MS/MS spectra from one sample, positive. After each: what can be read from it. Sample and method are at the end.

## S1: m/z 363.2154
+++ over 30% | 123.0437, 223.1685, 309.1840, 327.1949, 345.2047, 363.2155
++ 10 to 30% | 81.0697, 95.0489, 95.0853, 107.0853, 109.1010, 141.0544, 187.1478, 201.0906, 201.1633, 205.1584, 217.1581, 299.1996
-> C21H31O5+; most likely C21H30O5 as [M+H]+. No structure assigned. Class: Prenol lipids. Estimated probability 0.96. tR 333 s.
Annotated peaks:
  363.2155 = C21H31O5+ precursor
  345.2047 = C21H29O4+ loss of H2O
  327.1949 = C21H27O3+ loss of 2 H2O
  309.1840 = C21H25O2+ loss of 3 H2O
  299.1996 = C20H27O2+ loss of CH2O2 + H2O
  223.1685 = C14H23O2+
  217.1581 = C15H21O+
  205.1584 = C14H21O+
  201.1633 = C15H21+
  201.0906 = C13H13O2+
  187.1478 = C14H19+
  141.0544 = C7H9O3+
  123.0437 = C7H7O2+
  109.1010 = C8H13+
  107.0853 = C8H11+
  95.0853 = C7H11+
  95.0489 = C6H7O+
  81.0697 = C6H9+
Structure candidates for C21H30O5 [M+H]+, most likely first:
  Tricycloalternarene K, CC(CCCC(C)C1=CCC2(C)OC3=C(CC12)C(=O)CCC3O)C(=O)O, p=0.08
  CC(CCCC(C)C1=CCC2(C)OC3=C(CC12)C(=O)C(O)CC3)C(=O)O, p=0.04
  CC(C=O)=CCCC(C)C1=CCC(C)(O)C1CC1=C(O)CCC(O)C1=O, p=0.03
  other, p=0.85

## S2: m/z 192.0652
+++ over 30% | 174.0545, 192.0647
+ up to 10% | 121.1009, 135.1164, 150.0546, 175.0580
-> Ion formula C10H10NO3+; adduct and structure open. Estimated probability 1.00. tR 333 s.
Annotated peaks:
  192.0647 = C10H10NO3+ precursor
  174.0545 = C10H8NO2+ loss of H2O

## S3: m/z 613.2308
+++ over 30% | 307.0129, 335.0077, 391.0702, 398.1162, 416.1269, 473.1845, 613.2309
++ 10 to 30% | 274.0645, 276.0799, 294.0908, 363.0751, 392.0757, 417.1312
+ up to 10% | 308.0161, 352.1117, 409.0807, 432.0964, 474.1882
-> Unknown. tR 328 s.

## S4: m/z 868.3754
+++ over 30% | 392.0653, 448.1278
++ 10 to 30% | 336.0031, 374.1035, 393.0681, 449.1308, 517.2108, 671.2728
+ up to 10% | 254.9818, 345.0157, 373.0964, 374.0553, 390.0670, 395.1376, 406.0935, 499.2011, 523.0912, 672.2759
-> Unassigned. tR 328 s.

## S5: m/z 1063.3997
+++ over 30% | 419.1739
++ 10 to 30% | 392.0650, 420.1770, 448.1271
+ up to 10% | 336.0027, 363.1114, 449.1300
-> Unknown. tR 336 s.

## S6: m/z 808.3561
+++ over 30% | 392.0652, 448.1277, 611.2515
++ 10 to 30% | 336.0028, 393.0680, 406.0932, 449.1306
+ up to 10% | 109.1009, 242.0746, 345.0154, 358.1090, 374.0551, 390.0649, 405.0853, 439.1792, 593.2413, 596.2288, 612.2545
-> Unknown. tR 335 s.

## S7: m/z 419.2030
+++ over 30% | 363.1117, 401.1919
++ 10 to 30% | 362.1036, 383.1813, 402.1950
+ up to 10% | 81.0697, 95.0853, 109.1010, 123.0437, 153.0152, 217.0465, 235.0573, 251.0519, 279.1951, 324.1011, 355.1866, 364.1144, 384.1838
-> C21H32NaO7+; most likely C21H32O7 as [M+Na]+. No structure assigned. Estimated probability 0.95. tR 334 s.
Annotated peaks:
  401.1919 = C21H30NaO6+ loss of H2O
  355.1866 = C20H28NaO4+ loss of CH2O2 + H2O
  251.0519 = C10H12NaO6+
  217.0465 = C10H10NaO4+
  123.0437 = C7H7O2+
  109.1010 = C8H13+

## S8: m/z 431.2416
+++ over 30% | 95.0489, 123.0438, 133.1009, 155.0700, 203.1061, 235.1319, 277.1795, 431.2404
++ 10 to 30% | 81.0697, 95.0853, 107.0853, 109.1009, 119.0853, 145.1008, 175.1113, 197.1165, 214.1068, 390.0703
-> Tentative composition C25H35O6+. Estimated probability 0.68. tR 331 s.
Annotated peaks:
  431.2404 = C25H35O6+ precursor
  277.1795 = C17H25O3+
  235.1319 = C14H19O3+
  203.1061 = C13H15O2+
  197.1165 = C11H17O3+
  175.1113 = C12H15O+
  155.0700 = C8H11O3+
  145.1008 = C11H13+
  133.1009 = C10H13+
  123.0438 = C7H7O2+
  119.0853 = C9H11+
  109.1009 = C8H13+
  107.0853 = C8H11+
  95.0853 = C7H11+
  95.0489 = C6H7O+
  81.0697 = C6H9+

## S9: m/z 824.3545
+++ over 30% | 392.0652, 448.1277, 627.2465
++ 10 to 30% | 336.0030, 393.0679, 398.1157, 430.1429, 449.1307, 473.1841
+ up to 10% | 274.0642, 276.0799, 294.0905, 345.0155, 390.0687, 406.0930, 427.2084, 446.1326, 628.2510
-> Unassigned. tR 333 s.

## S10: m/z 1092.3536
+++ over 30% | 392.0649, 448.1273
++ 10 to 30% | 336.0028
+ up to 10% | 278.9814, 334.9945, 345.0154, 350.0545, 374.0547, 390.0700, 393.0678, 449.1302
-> Not annotated. tR 332 s.

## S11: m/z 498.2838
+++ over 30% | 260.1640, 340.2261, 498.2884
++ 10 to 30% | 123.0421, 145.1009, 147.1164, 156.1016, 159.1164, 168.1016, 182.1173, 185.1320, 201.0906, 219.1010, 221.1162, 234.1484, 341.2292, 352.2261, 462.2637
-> Ion formula C29H40NO6+; adduct and structure open. Estimated probability 0.98. tR 329 s.
Annotated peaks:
  498.2884 = C29H40NO6+ precursor
  462.2637 = C29H36NO4+ loss of 2 H2O
  352.2261 = C23H30NO2+
  340.2261 = C22H30NO2+
  260.1640 = C16H22NO2+
  234.1484 = C14H20NO2+
  221.1162 = C13H17O3+
  219.1010 = C13H15O3+
  201.0906 = C13H13O2+
  185.1320 = C14H17+
  182.1173 = C10H16NO2+
  168.1016 = C9H14NO2+
  159.1164 = C12H15+
  156.1016 = C8H14NO2+
  147.1164 = C11H15+
  145.1009 = C11H13+

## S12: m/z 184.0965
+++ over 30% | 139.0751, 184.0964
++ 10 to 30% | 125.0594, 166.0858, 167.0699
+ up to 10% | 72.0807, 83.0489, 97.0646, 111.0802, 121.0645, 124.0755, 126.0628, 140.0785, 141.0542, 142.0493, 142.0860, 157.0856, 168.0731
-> C9H14NO3+; most likely C9H13NO3 as [M+H]+. No structure assigned. Estimated probability 0.93. tR 335 s.
Annotated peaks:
  184.0964 = C9H14NO3+ precursor
  167.0699 = C9H11O3+ loss of NH3
  166.0858 = C9H12NO2+ loss of H2O
  157.0856 = C8H13O3+ loss of HCN
  142.0860 = C7H12NO2+ loss of C2H2O
  142.0493 = C6H8NO3+ loss of C3H6
  141.0542 = C7H9O3+ loss of C2H5N
  139.0751 = C8H11O2+ loss of CH3NO
  125.0594 = C7H9O2+ loss of C2H5NO
  124.0755 = C7H10NO+ loss of C2H4O2
  121.0645 = C8H9O+ loss of CH5NO2
  111.0802 = C7H11O+ loss of C2H3NO2
  97.0646 = C6H9O+ loss of C3H5NO2
  72.0807 = C4H10N+
Structure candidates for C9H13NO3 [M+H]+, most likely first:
  3-Aipta, CC(=O)C1=C(O)C(C(C)C)NC1=O, p=0.15
  other, p=0.85

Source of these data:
Organism: Alternaria
MS platform: Q Exactive
Material: fungal culture extract
Method: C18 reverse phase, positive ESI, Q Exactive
Extract: ethyl acetate
Time: 3 weeks
Dataset: Chemical and Genetic Fungal Diversity
